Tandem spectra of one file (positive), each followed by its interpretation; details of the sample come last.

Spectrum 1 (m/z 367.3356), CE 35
vs (70-100%): 145.1009 [C11H13+], 367.3372 [precursor]
s (30-70%): 81.0698 [C6H9+], 95.0944, 105.0699 [C8H9+], 129.9718, 133.1012, 147.1164 [C11H15+], 159.1169 [C12H15+]
m (10-30%): 67.0541 [C5H7+], 77.9453, 95.0854 [C7H11+], 122.0461, 134.0793, 144.1414, 293.1277, 363.7176
Result: Ion formula C27H43+; adduct and structure open. Retention 290 s.

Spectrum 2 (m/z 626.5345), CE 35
vs (70-100%): 89.0595, 545.4556 [C35H61O4+ loss of C2H11NO2]
s (30-70%): 133.0856, 177.1117, 261.2213 [C18H29O+], 283.2622 [C18H35O2+], 285.2421 [C17H33O3+], 563.4564
m (10-30%): 113.1216, 221.1370, 243.2099 [C18H27+], 251.0108, 326.9488, 335.2566 [C21H35O3+], 349.0398, 375.2505, 457.8285, 563.3997
Result: Ion C37H72NO6+, likely [M+NH4]+ of C37H68O6; structure open. Retention 263 s.

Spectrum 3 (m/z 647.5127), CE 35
vs (70-100%): 184.0732 [C5H15NO4P+]
m (10-30%): 86.0963 [C5H12N+]
w (0-10%): 89.0595, 95.0852, 124.9997 [C2H6O4P+], 133.0859, 335.2190, 391.2462, 537.3761
Result: Ion C35H72N2O6P+, likely [M+H]+ of C35H71N2O6P; structure open. Likely class: Sphingolipids. Retention 251 s.

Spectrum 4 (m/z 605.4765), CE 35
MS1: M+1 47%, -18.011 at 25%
vs (70-100%): 605.4754 [precursor]
m (10-30%): 277.2160 [C18H29O2+], 311.2579 [C19H35O3+], 587.4667 [C37H63O5+ loss of H2O]
w (0-10%): 81.0333 [C5H5O+], 81.0697 [C6H9+], 93.0698 [C7H9+], 95.0490 [C6H7O+], 95.0854 [C7H11+], 107.0852 [C8H11+], 109.1010 [C8H13+], 121.1010, 147.1169 [C11H15+], 151.1116 [C10H15O+], 179.1430 [C12H19O+], 321.2394, 351.2532 [C21H35O4+], 377.2676 [C23H37O4+]
Result: Ion formula C37H65O6+; adduct and structure open. Likely class: Glycerolipids. Retention 287 s.

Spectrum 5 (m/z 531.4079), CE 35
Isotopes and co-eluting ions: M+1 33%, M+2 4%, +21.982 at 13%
vs (70-100%): 105.0002 [C3H5O2S+]
m (10-30%): 71.0853 [C5H11+], 73.0282 [C3H5O2+], 85.1009 [C6H13+], 345.2096 [C18H33O4S+ loss of C12H26O], 531.4070 [precursor]
w (0-10%): 77.0053, 83.0853, 97.1009 [C7H13+], 111.1165 [C8H15+], 123.0107 [C3H7O3S+], 147.0471 [C6H11O2S+], 273.1880 [C15H29O2S+], 291.1985 [C15H31O3S+]
Result: Ion formula C30H59O5S+; adduct and structure open. Likely class: Carboxylic acids and derivatives. Retention 340 s.

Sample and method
Species: Homo sapiens
MS platform: Obitrap ID-X Tribrid
Clinical group: deceased body donor
Material: tibial bone
Method: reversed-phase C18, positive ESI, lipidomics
Time: 872 days post-mortem
Decomposition stage: Skeletonised
Data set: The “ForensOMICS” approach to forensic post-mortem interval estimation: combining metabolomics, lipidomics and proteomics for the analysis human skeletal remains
